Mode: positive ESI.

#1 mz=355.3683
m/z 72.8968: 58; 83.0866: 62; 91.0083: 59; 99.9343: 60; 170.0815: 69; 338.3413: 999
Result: Composition C22H47N2O+; not identified further. Estimated probability 0.97. Eluted at 922 s.
Fragment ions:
  338.3413 C22H44NO+
  83.0866 C6H11+

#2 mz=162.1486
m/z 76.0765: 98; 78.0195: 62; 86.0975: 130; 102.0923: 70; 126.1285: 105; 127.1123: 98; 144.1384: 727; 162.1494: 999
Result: Composition C8H20NO2+; not identified further. Estimated probability 0.99. Eluted at 989 s.
Fragment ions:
  162.1494 precursor
  144.1384 C8H18NO+
  127.1123 C8H15O+
  126.1285 C8H16N+
  102.0923 C5H12NO+
  86.0975 C5H12N+
  76.0765 C3H10NO+

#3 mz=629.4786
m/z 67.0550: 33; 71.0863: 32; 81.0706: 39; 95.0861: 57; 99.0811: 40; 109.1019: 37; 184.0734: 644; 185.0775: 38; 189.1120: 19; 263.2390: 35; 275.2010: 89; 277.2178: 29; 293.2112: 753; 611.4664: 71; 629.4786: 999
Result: Level 4: C39H65O6+. Eluted at 898 s.
Fragment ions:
  629.4786 precursor
  611.4664 C39H63O5+
  293.2112 C18H29O3+
  275.2010 C18H27O2+
  109.1019 C8H13+
  99.0811 C6H11O+
  95.0861 C7H11+
  81.0706 C6H9+
  71.0863 C5H11+
  67.0550 C5H7+

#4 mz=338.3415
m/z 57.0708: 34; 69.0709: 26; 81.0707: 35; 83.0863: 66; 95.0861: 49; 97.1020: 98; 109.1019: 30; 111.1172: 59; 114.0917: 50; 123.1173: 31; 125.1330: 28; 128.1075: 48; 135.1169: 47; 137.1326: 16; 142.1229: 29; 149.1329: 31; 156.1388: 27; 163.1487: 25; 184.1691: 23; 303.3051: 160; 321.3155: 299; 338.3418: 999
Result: Composition C22H44NO+; not identified further. Likely class: Fatty Acyls. Estimated probability 1.00. Eluted at 918 s.
Fragment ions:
  338.3418 precursor
  321.3155 C22H41O+
  303.3051 C22H39+
  184.1691 C11H22NO+
  163.1487 C12H19+
  156.1388 C9H18NO+
  149.1329 C11H17+
  142.1229 C8H16NO+
  137.1326 C10H17+
  135.1169 C10H15+
  128.1075 C7H14NO+
  125.1330 C9H17+
  123.1173 C9H15+
  114.0917 C6H12NO+
  111.1172 C8H15+
  109.1019 C8H13+
  97.1020 C7H13+
  95.0861 C7H11+
  83.0863 C6H11+
  81.0707 C6H9+
  69.0709 C5H9+
  57.0708 C4H9+

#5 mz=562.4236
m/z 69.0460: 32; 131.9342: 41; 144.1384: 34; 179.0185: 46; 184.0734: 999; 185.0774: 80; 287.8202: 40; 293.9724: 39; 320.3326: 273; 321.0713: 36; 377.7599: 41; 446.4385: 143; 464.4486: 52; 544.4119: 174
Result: Composition C30H61NO6P+; not identified further. Estimated probability 0.94. Eluted at 924 s.
Fragment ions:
  544.4119 C30H59NO5P+
  464.4486 C30H58NO2+
  320.3326 C22H42N+

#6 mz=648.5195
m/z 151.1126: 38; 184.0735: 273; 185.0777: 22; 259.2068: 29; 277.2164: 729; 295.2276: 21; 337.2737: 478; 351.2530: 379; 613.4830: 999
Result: Composition C39H70NO6+; not identified further. Likely class: Glycerolipids. Estimated probability 0.99. Eluted at 971 s.
Fragment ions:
  613.4830 C39H65O5+
  351.2530 C21H35O4+
  337.2737 C21H37O3+
  277.2164 C18H29O2+

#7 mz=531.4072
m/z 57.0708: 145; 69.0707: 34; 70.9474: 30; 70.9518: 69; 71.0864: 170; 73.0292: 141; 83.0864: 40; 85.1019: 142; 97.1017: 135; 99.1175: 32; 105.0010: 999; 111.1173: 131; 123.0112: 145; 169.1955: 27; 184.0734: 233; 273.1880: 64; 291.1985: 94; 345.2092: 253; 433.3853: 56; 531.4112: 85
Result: Composition C30H59O5S+; not identified further. Likely class: Carboxylic acids and derivatives. Estimated probability 1.00. Eluted at 994 s.
Fragment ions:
  531.4112 precursor
  345.2092 C18H33O4S+
  291.1985 C15H31O3S+
  273.1880 C15H29O2S+
  123.0112 C3H7O3S+
  111.1173 C8H15+
  105.0010 C3H5O2S+
  97.1017 C7H13+
  85.1019 C6H13+
  73.0292 C3H5O2+
  71.0864 C5H11+
  57.0708 C4H9+

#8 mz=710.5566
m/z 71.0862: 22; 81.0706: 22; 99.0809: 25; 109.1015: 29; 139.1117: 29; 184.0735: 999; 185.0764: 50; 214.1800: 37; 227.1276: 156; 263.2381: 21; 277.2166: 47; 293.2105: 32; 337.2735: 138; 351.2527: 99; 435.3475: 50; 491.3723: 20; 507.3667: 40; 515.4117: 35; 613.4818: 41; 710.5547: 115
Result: No annotation. Eluted at 888 s.

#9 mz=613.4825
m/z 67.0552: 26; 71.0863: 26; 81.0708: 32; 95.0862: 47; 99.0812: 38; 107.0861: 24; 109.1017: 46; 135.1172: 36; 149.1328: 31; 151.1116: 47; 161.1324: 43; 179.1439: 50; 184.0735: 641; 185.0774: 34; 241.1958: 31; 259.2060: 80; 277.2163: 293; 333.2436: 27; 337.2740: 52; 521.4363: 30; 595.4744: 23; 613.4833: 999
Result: Formula only (level 4): ion C39H65O5+; adduct uncertain. Eluted at 886 s.
Fragment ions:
  613.4833 precursor
  521.4363 C36H57O2+
  337.2740 C21H37O3+
  333.2436 C21H33O3+
  277.2163 C18H29O2+
  259.2060 C18H27O+
  241.1958 C18H25+
  179.1439 C12H19O+
  161.1324 C12H17+
  151.1116 C10H15O+
  149.1328 C11H17+
  135.1172 C10H15+
  109.1017 C8H13+
  99.0812 C6H11O+
  95.0862 C7H11+
  81.0708 C6H9+
  71.0863 C5H11+
  67.0552 C5H7+

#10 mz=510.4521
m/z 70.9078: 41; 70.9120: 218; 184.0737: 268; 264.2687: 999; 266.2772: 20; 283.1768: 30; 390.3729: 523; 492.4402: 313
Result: Composition C31H60NO4+; not identified further. Estimated probability 1.00. Eluted at 945 s.
Fragment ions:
  390.3729 C26H48NO+
  264.2687 C18H34N+

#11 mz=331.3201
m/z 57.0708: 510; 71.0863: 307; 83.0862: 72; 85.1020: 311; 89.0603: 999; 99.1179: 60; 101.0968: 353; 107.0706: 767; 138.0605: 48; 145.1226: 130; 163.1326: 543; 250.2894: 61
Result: Likely formula C20H42O3 ([M+H]+, ion C20H43O3+). Likely class: Organooxygen compounds. Estimated probability 0.98. Eluted at 865 s.
Candidates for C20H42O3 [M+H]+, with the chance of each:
  1-[2-(2-butoxyethoxy)ethoxy]dodecane, CCCCCCCCCCCCOCCOCCOCCCC, p=49%
  2-(2-hexadecoxyethoxy)ethanol, CCCCCCCCCCCCCCCCOCCOCCO, p=9%
  other, p=42%
Fragment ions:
  163.1326 C8H19O3+
  145.1226 C8H17O2+
  107.0706 C4H11O3+
  101.0968 C6H13O+
  99.1179 C7H15+
  85.1020 C6H13+
  83.0862 C6H11+
  71.0863 C5H11+
  57.0708 C4H9+

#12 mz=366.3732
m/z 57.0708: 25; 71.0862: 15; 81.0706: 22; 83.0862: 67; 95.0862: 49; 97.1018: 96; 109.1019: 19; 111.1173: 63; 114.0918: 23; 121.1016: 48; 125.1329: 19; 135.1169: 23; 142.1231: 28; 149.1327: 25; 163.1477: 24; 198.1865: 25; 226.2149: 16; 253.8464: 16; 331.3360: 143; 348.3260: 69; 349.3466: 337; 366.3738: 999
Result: Composition C24H48NO+; not identified further. Likely class: Fatty Acyls. Estimated probability 1.00. Eluted at 987 s.
Fragment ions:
  366.3738 precursor
  349.3466 C24H45O+
  331.3360 C24H43+
  198.1865 C12H24NO+
  163.1477 C12H19+
  149.1327 C11H17+
  142.1231 C8H16NO+
  135.1169 C10H15+
  125.1329 C9H17+
  121.1016 C9H13+
  114.0918 C6H12NO+
  111.1173 C8H15+
  109.1019 C8H13+
  97.1018 C7H13+
  95.0862 C7H11+
  83.0862 C6H11+
  81.0706 C6H9+
  71.0862 C5H11+
  57.0708 C4H9+

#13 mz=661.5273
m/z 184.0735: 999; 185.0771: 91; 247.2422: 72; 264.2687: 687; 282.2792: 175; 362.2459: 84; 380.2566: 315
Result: [M+H]+ of SM 31:1;O2, C36H73N2O6P (rule-based lipid annotation). Eluted at 928 s.
Fragment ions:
  380.2566 C18H39NO5P+
  362.2459 C18H37NO4P+
  282.2792 C18H36NO+
  264.2687 C18H34N+
  247.2422 C18H31+

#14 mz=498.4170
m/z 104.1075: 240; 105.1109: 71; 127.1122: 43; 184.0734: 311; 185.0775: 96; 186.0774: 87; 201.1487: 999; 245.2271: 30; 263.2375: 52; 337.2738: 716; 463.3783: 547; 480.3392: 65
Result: Level 4: C29H56NO5+. Eluted at 936 s.
Fragment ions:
  463.3783 C29H51O4+
  337.2738 C21H37O3+
  263.2375 C18H31O+
  201.1487 C11H21O3+
  127.1122 C8H15O+
  104.1075 C5H14NO+

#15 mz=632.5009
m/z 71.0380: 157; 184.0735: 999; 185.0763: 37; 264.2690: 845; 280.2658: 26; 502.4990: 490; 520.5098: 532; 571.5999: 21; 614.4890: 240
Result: Likely formula C35H70NO6P ([M+H]+, ion C35H71NO6P+). Estimated probability 0.97. Eluted at 994 s.
Candidates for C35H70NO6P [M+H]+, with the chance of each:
  CCCCCCCCCCCCCC=CC(O)C(COP(=O)(O)OC)NC(=O)CCCCCCCCCCCCCCC, p=44%
  CCCCCCCCCCCCCC=CC(OC)C(COP(=O)(O)O)NC(=O)CCCCCCCCCCCCCCC, p=6%
  other, p=50%
Fragment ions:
  520.5098 C34H66NO2+
  502.4990 C34H64NO+
  264.2690 C18H34N+

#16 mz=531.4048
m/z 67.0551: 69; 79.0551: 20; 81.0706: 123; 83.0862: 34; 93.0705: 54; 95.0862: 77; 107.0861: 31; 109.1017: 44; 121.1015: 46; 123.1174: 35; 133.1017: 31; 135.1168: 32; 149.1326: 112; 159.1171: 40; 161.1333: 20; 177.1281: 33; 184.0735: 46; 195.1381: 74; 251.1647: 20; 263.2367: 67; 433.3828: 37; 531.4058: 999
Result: The ion is best explained as C33H55O5+. Eluted at 957 s.
Fragment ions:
  531.4058 precursor
  433.3828 C32H49+
  263.2367 C18H31O+
  251.1647 C15H23O3+
  195.1381 C12H19O2+
  177.1281 C12H17O+
  161.1333 C12H17+
  159.1171 C12H15+
  149.1326 C11H17+
  135.1168 C10H15+
  133.1017 C10H13+
  123.1174 C9H15+
  121.1015 C9H13+
  109.1017 C8H13+
  107.0861 C8H11+
  95.0862 C7H11+
  93.0705 C7H9+
  83.0862 C6H11+
  81.0706 C6H9+
  79.0551 C6H7+
  67.0551 C5H7+

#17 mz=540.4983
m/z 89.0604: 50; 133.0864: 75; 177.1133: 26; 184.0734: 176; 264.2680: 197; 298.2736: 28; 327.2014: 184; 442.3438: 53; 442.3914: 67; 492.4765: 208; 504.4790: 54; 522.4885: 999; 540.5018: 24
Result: Composition C33H66NO4+; not identified further. Estimated probability 1.00. Eluted at 973 s.
Fragment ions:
  540.5018 precursor
  522.4885 C33H64NO3+
  504.4790 C33H62NO2+
  442.3914 C26H52NO4+

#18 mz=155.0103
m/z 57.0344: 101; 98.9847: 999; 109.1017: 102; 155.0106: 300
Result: Composition C3H8O5P+; not identified further. Estimated probability 0.99. Eluted at 939 s.
Candidates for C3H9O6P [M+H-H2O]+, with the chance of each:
  Glycerol 3-phosphate, O=P(O)(O)OCC(O)CO, p=30%
  other, p=70%
Fragment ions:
  155.0106 precursor
  98.9847 H4O4P+
  57.0344 C3H5O+

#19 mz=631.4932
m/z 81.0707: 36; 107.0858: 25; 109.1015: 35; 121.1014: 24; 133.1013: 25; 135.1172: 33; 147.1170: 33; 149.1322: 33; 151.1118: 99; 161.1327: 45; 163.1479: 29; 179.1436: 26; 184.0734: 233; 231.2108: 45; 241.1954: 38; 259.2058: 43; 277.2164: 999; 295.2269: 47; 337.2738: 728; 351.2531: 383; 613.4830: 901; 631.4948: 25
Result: Ion formula probably C39H67O6+. This ion alone may not settle the call. Estimated probability 0.50. Eluted at 968 s.
Fragment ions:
  631.4948 precursor
  613.4830 C39H65O5+
  351.2531 C21H35O4+
  337.2738 C21H37O3+
  295.2269 C18H31O3+
  277.2164 C18H29O2+
  259.2058 C18H27O+
  231.2108 C17H27+
  161.1327 C12H17+
  151.1118 C10H15O+

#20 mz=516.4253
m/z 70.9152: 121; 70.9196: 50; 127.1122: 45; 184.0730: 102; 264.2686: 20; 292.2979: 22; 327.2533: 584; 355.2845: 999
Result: Composition C29H58NO6+; not identified further. Likely class: Glycerolipids. Estimated probability 1.00. Eluted at 994 s.
Fragment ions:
  355.2845 C21H39O4+
  327.2533 C19H35O4+
  127.1122 C8H15O+

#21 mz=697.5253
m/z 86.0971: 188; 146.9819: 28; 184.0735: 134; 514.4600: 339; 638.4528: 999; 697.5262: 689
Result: Likely formula C37H75N2O6P ([M+Na]+, ion C37H75N2NaO6P+). Likely class: Sphingolipids. Estimated probability 0.98. Eluted at 986 s.
Fragment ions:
  697.5262 precursor
  638.4528 C34H66NNaO6P+
  514.4600 C32H61NNaO2+
  86.0971 C5H12N+

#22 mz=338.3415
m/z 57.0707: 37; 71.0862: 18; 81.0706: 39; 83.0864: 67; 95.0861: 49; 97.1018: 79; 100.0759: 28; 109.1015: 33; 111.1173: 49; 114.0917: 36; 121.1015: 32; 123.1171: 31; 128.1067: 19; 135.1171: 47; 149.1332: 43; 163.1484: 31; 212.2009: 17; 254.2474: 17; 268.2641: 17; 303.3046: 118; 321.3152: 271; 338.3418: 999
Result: Likely formula C22H43NO ([M+H]+, ion C22H44NO+). Likely class: Fatty Acyls. Estimated probability 1.00. Eluted at 951 s.
Fragment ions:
  338.3418 precursor
  321.3152 C22H41O+
  303.3046 C22H39+
  268.2641 C17H34NO+
  212.2009 C13H26NO+
  163.1484 C12H19+
  149.1332 C11H17+
  135.1171 C10H15+
  128.1067 C7H14NO+
  123.1171 C9H15+
  121.1015 C9H13+
  114.0917 C6H12NO+
  111.1173 C8H15+
  109.1015 C8H13+
  100.0759 C5H10NO+
  97.1018 C7H13+
  95.0861 C7H11+
  83.0864 C6H11+
  81.0706 C6H9+
  71.0862 C5H11+
  57.0707 C4H9+

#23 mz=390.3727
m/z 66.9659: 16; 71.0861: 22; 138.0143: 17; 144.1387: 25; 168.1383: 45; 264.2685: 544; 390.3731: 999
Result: Composition C26H48NO+; not identified further. Estimated probability 0.97. Eluted at 909 s.
Fragment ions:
  390.3731 precursor
  264.2685 C18H34N+
  168.1383 C10H18NO+
  144.1387 C8H18NO+
  71.0861 C5H11+

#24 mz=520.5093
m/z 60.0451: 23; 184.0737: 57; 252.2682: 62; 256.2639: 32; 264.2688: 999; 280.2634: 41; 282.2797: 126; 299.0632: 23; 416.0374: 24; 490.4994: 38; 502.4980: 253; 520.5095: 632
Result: Composition C34H66NO2+; not identified further. Likely class: Sphingolipids. Estimated probability 1.00. Eluted at 997 s.
Fragment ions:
  520.5095 precursor
  502.4980 C34H64NO+
  282.2797 C18H36NO+
  280.2634 C18H34NO+
  264.2688 C18H34N+
  252.2682 C17H34N+

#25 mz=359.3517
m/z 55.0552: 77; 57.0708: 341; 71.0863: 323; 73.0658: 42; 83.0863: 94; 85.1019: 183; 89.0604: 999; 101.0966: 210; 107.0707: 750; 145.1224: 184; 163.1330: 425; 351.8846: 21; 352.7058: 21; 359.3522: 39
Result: Likely formula C22H46O3 ([M+H]+, ion C22H47O3+). Likely class: Organooxygen compounds. Estimated probability 0.98. Eluted at 943 s.
Candidates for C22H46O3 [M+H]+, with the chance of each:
  2-(2-octadecoxyethoxy)ethanol, CCCCCCCCCCCCCCCCCCOCCOCCO, p=30%
  CCCCCCCCCCCCCCOCCOCCOCCCC (in silico), p=6%
  other, p=64%
Fragment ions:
  359.3522 precursor
  163.1330 C8H19O3+
  145.1224 C8H17O2+
  107.0707 C4H11O3+
  101.0966 C6H13O+
  85.1019 C6H13+
  83.0863 C6H11+
  73.0658 C4H9O+
  71.0863 C5H11+
  57.0708 C4H9+
  55.0552 C4H7+

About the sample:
MS platform: Q Exactive
Sample: method: reverse phase LC, Q Exactive, positive mode; material: lipid standard mix; run type: standard
Title: MetaboLights MTBLS378 - GNPS FDR-controlled metabolite annotation for high-resolution imaging mass spectrometry imaging MS (LC-MS assay)
